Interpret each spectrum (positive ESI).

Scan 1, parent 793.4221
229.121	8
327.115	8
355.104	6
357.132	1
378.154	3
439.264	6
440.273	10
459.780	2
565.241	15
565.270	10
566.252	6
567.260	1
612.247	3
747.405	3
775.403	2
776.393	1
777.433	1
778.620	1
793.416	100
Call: Not annotated. Retention time: 109 s.

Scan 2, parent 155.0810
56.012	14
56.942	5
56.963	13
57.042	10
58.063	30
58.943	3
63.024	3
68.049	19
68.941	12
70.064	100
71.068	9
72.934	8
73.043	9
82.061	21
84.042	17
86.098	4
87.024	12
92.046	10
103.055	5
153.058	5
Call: Likely formula C7H10N2O2 ([M+H]+, ion C7H11N2O2+). (p = 0.91). Retention time: 27 s.
Possible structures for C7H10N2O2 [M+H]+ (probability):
  Cyclo-prolylglycine, O=C1NCC(=O)N2CCCC12 43%
  not listed 57%
Fragment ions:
  70.064: C4H8N+ (loss of C3H3NO2)
  68.049: C4H6N+ (loss of C3H5NO2)
  58.063: C3H8N+ (loss of C4H3NO2)
  56.012: C2H2NO+ (loss of C5H9NO)

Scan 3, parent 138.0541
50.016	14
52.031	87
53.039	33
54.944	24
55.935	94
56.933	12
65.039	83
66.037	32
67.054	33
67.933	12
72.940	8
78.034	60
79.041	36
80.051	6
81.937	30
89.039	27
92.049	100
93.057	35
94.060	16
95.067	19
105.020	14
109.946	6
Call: Ion formula C7H8NO2+; adduct and structure open. Class: Pyridines and derivatives. (p = 1.00). Retention time: 15 s.
Fragment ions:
  92.049: C6H6N+ (loss of CH2O2)
  78.034: C5H4N+ (loss of C2H4O2)
  67.054: C5H7+ (loss of C2HNO2)
  65.039: C5H5+ (loss of C2H3NO2)
  53.039: C4H5+ (loss of C3H3NO2)

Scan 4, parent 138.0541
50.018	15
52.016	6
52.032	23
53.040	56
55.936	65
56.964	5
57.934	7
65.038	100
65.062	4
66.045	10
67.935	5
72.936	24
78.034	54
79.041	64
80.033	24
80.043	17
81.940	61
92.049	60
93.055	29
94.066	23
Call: Ion formula C7H8NO2+; adduct and structure open. Class: Pyridines and derivatives. (p = 1.00). Retention time: 7 s.
Fragment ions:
  94.066: C6H8N+ (loss of CO2)
  92.049: C6H6N+ (loss of CH2O2)
  78.034: C5H4N+ (loss of C2H4O2)
  65.038: C5H5+ (loss of C2H3NO2)

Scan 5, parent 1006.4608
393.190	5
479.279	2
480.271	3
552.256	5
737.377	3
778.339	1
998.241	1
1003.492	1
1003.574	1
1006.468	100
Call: No confident match or formula. Retention time: 95 s.

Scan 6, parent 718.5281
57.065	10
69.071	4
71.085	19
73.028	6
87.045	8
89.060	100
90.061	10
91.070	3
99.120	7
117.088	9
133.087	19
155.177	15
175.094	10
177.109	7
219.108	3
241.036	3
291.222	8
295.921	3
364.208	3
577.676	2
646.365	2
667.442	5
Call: Likely formula C35H72O13 ([M+NH4]+, ion C35H76NO13+). Class: Organooxygen compounds. (p = 0.91). Retention time: 147 s.
Possible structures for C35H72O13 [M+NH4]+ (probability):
  CCCCCCCCCCCOCCOCCOCCOCCOCCOCCOCCOCCOCCOCCOCCOCCO 48%
  not listed 52%
Fragment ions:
  175.094: C8H15O4+
  89.060: C4H9O2+
  87.045: C4H7O2+
  73.028: C3H5O2+
  71.085: C5H11+
  69.071: C5H9+

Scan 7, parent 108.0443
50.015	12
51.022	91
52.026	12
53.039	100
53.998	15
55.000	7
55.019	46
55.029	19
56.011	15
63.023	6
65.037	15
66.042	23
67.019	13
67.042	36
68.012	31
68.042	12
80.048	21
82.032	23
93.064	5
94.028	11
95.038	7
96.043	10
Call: Ion formula C6H6NO+; adduct and structure open. (p = 1.00). Retention time: 22 s.
Fragment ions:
  94.028: C5H4NO+ (loss of CH2)
  80.048: C5H6N+ (loss of CO)
  68.012: C3H2NO+ (loss of C3H4)
  65.037: C5H5+ (loss of HNCO)
  63.023: C5H3+ (loss of CH3NO)
  55.019: C3H3O+ (loss of C3H3N)
  53.998: C2NO+ (loss of C4H6)
  53.039: C4H5+ (loss of C2HNO)
  51.022: C4H3+ (loss of C2H3NO)

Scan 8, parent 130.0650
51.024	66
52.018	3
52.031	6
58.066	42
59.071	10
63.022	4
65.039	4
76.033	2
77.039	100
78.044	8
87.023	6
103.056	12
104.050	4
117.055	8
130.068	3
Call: Ion formula C9H8N+; adduct and structure open. (p = 1.00). Retention time: 81 s.
Fragment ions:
  77.039: C6H5+ (loss of C3H3N)
  65.039: C5H5+ (loss of C4H3N)
  63.022: C5H3+ (loss of C4H5N)
  51.024: C4H3+ (loss of C5H5N)

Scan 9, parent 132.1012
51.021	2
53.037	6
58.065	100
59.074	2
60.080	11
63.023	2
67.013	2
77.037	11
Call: Ion formula C6H14NO2+; adduct and structure open. Class: Organonitrogen compounds. (p = 1.00). Retention time: 18 s.
Possible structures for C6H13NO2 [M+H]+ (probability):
  Beta-alanine betaine, C[N+](C)(C)CCC(=O)[O-] 41%
  not listed 59%
Fragment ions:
  60.080: C3H10N+ (loss of C3H4O2)
  58.065: C3H8N+ (loss of C3H6O2)
  53.037: C4H5+ (loss of C2H9NO2)

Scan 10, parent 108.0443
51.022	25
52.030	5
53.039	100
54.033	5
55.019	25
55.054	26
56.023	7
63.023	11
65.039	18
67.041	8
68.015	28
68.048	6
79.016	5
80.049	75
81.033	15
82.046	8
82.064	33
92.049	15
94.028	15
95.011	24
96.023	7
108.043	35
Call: Ion formula C6H6NO+; adduct and structure open. (p = 0.93). Retention time: 24 s.
Fragment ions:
  108.043: precursor
  94.028: C5H4NO+ (loss of CH2)
  81.033: C5H5O+ (loss of HCN)
  80.049: C5H6N+ (loss of CO)
  65.039: C5H5+ (loss of HNCO)
  63.023: C5H3+ (loss of CH3NO)
  54.033: C3H4N+ (loss of C3H2O)
  53.039: C4H5+ (loss of C2HNO)
  51.022: C4H3+ (loss of C2H3NO)

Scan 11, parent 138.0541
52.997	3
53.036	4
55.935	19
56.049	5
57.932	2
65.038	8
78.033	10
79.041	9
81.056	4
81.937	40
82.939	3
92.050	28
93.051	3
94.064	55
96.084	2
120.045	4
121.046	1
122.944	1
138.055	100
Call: Ion formula C7H8NO2+; adduct and structure open. Class: Pyridines and derivatives. (p = 1.00). Retention time: 7 s.
Fragment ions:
  138.055: precursor
  120.045: C7H6NO+ (loss of H2O)
  94.064: C6H8N+ (loss of CO2)
  92.050: C6H6N+ (loss of CH2O2)
  78.033: C5H4N+ (loss of C2H4O2)
  65.038: C5H5+ (loss of C2H3NO2)
  56.049: C3H6N+ (loss of C4H2O2)

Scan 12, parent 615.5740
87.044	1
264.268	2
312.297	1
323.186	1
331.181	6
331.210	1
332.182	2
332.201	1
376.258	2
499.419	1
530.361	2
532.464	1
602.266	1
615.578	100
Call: Unknown. Retention time: 213 s.

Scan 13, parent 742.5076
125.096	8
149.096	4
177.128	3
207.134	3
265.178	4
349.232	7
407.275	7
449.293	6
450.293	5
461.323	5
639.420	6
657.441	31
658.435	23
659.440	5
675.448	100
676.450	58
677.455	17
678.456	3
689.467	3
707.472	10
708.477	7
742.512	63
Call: Ion formula C40H72NO11+; adduct and structure open. (p = 1.00). Retention time: 166 s.
Fragment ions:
  742.512: precursor
  707.472: C40H67O10+ (loss of H2O + NH3)
  675.448: C39H63O9+ (loss of CH9NO2)
  658.435: C38H60NO8+ (loss of C2H12O3)
  639.420: C39H59O7+ (loss of CH13NO4)
  461.323: C28H45O5+
  449.293: C26H41O6+
  125.096: C8H13O+

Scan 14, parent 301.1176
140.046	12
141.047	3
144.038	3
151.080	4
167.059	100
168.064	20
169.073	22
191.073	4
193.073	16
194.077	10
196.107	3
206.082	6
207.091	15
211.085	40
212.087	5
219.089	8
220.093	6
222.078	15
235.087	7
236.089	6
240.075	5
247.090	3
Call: Likely formula C16H16N2O4 ([M+H]+, ion C16H17N2O4+). Class: Harmala alkaloids. (p = 0.96). Retention time: 69 s.
Possible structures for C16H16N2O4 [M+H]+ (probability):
  3,4,5-trihydroxy-1-(9H-pyrido[3,4-b]indol-1-yl)pentan-1-one, O=C(CC(O)C(O)CO)c1nccc2c1[nH]c1ccccc12 51%
  not listed 49%
Fragment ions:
  236.089: C12H14NO4+ (loss of C4H3N)
  235.087: C15H11N2O+ (loss of CH6O3)
  211.085: C13H11N2O+ (loss of C3H6O3)
  207.091: C14H11N2+ (loss of C2H6O4)
  206.082: C11H12NO3+ (loss of C5H5NO)
  167.059: C11H7N2+ (loss of C5H10O4)

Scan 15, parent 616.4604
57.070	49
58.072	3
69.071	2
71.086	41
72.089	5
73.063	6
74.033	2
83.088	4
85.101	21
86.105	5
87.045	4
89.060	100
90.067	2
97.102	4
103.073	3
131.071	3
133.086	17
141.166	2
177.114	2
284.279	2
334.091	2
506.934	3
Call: Likely formula C30H62O11 ([M+NH4]+, ion C30H66NO11+). Class: Organooxygen compounds. (p = 0.96). Retention time: 140 s.
Possible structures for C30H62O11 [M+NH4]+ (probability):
  CCCCCCCCCCOCCOCCOCCOCCOCCOCCOCCOCCOCCOCCO 46%
  not listed 54%
Fragment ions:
  133.086: C6H13O3+
  97.102: C7H13+
  89.060: C4H9O2+
  85.101: C6H13+
  73.063: C4H9O+
  71.086: C5H11+
  57.070: C4H9+

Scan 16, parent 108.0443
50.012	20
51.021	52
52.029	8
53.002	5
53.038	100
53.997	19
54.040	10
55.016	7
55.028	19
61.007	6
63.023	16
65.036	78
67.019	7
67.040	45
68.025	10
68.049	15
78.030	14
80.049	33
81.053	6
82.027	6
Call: Ion formula C6H6NO+; adduct and structure open. (p = 1.00). Retention time: 25 s.
Fragment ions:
  80.049: C5H6N+ (loss of CO)
  67.019: C4H3O+ (loss of C2H3N)
  63.023: C5H3+ (loss of CH3NO)
  55.016: C3H3O+ (loss of C3H3N)
  53.997: C2NO+ (loss of C4H6)
  53.038: C4H5+ (loss of C2HNO)
  53.002: C3HO+ (loss of C3H5N)

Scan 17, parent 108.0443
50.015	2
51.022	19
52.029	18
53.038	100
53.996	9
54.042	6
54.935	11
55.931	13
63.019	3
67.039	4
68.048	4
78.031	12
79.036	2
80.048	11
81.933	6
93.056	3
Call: Ion formula C6H6NO+; adduct and structure open. (p = 1.00). Retention time: 47 s.
Fragment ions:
  80.048: C5H6N+ (loss of CO)
  53.996: C2NO+ (loss of C4H6)
  53.038: C4H5+ (loss of C2HNO)
  51.022: C4H3+ (loss of C2H3NO)

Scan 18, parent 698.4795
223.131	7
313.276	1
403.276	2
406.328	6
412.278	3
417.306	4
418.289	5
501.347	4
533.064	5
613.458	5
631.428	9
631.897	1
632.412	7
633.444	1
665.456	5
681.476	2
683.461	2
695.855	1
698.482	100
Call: No confident match or formula. Retention time: 190 s.

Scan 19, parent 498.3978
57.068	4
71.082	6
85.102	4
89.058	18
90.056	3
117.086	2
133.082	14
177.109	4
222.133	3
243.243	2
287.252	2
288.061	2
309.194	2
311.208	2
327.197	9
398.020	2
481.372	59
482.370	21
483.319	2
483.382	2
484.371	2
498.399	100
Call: Ion formula C25H56NO8+; adduct and structure open. Class: Organooxygen compounds. (p = 0.98). Retention time: 149 s.
Fragment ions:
  498.399: precursor
  482.370: C24H52NO8+ (loss of CH4)
  481.372: C25H53O8+ (loss of NH3)
  222.133: C9H20NO5+
  89.058: C4H9O2+
  85.102: C6H13+
  57.068: C4H9+

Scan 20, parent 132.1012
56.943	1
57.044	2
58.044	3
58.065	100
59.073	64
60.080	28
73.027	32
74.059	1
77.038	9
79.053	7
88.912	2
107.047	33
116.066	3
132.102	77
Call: Likely formula C6H13NO2 ([M+H]+, ion C6H14NO2+). (p = 0.90). Retention time: 10 s.
Possible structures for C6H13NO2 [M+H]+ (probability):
  Beta-alanine betaine, C[N+](C)(C)CCC(=O)[O-] 56%
  not listed 44%
Fragment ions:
  132.102: precursor
  79.053: C6H7+ (loss of 2 H2O + NH3)
  73.027: C3H5O2+ (loss of C3H9N)
  60.080: C3H10N+ (loss of C3H4O2)
  58.065: C3H8N+ (loss of C3H6O2)

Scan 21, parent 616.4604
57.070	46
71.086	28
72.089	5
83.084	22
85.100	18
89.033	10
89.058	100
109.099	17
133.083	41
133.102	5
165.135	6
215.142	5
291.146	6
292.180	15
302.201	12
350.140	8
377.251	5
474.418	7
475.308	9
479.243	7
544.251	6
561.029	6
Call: Likely formula C30H62O11 ([M+NH4]+, ion C30H66NO11+). Class: Organooxygen compounds. (p = 0.92). Retention time: 141 s.
Possible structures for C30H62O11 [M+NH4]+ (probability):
  CCCCCCCCCCOCCOCCOCCOCCOCCOCCOCCOCCOCCOCCO 48%
  CC(C)CCCCCCCOCCOCCOCCOCCOCCOCCOCCOCCOCCOCCO (in silico) 3%
  not listed 49%
Fragment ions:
  474.418: C27H56NO5+ (loss of C3H10O6)
  215.142: C15H19O+
  133.102: C10H13+
  89.058: C4H9O2+
  85.100: C6H13+
  83.084: C6H11+
  71.086: C5H11+
  57.070: C4H9+

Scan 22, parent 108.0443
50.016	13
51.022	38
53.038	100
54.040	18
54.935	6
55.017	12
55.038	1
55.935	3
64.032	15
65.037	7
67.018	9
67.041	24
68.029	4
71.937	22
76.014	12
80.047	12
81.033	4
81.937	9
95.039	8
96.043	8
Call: Likely formula C6H5NO ([M+H]+, ion C6H6NO+). (p = 0.95). Retention time: 42 s.
Possible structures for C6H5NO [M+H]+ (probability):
  Pyridine-3-carbaldehyde, O=Cc1cccnc1 38%
  Nitrosobenzene, O=Nc1ccccc1 18%
  Pyridine-4-carbaldehyde, O=Cc1ccncc1 9%
  not listed 35%
Fragment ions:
  81.033: C5H5O+ (loss of HCN)
  67.018: C4H3O+ (loss of C2H3N)
  55.017: C3H3O+ (loss of C3H3N)
  53.038: C4H5+ (loss of C2HNO)
  51.022: C4H3+ (loss of C2H3NO)

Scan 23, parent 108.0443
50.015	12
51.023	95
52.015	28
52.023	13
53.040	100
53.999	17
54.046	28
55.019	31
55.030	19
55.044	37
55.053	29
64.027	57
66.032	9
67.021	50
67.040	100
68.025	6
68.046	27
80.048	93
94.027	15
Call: Ion formula C6H6NO+; adduct and structure open. (p = 1.00). Retention time: 24 s.
Fragment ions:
  94.027: C5H4NO+ (loss of CH2)
  80.048: C5H6N+ (loss of CO)
  55.019: C3H3O+ (loss of C3H3N)
  53.040: C4H5+ (loss of C2HNO)
  51.023: C4H3+ (loss of C2H3NO)

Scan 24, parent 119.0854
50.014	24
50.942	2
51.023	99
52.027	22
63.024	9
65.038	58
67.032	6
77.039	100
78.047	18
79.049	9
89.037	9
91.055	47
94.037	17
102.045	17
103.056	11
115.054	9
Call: Ion formula C9H11+; adduct and structure open. (p = 0.99). Retention time: 130 s.
Fragment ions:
  91.055: C7H7+ (loss of C2H4)
  89.037: C7H5+ (loss of C2H6)
  77.039: C6H5+ (loss of C3H6)
  65.038: C5H5+ (loss of C4H6)
  63.024: C5H3+ (loss of C4H8)
  51.023: C4H3+ (loss of C5H8)

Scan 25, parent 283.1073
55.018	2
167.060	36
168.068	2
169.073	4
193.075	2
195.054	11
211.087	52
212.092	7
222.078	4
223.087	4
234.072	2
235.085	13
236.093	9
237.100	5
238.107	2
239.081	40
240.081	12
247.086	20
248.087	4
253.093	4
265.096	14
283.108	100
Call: Ion formula C16H15N2O3+; adduct and structure open. Class: Harmala alkaloids. (p = 0.94). Retention time: 62 s.
Fragment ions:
  283.108: precursor
  265.096: C16H13N2O2+ (loss of H2O)
  247.086: C16H11N2O+ (loss of 2 H2O)
  239.081: C14H11N2O2+ (loss of C2H4O)
  237.100: C15H13N2O+ (loss of CH2O2)
  235.085: C15H11N2O+ (loss of CH4O2)
  223.087: C14H11N2O+ (loss of C2H4O2)
  211.087: C13H11N2O+ (loss of C3H4O2)
  195.054: C12H7N2O+ (loss of C4H8O2)
  167.060: C11H7N2+ (loss of C5H8O3)
  55.018: C3H3O+

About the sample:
Sample origin: Antarctic bacteria
Acquired on: Agilent QTOF
Data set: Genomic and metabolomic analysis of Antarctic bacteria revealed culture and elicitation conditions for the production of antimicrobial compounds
Keywords: Metabolome, Antarctic, Bacteria
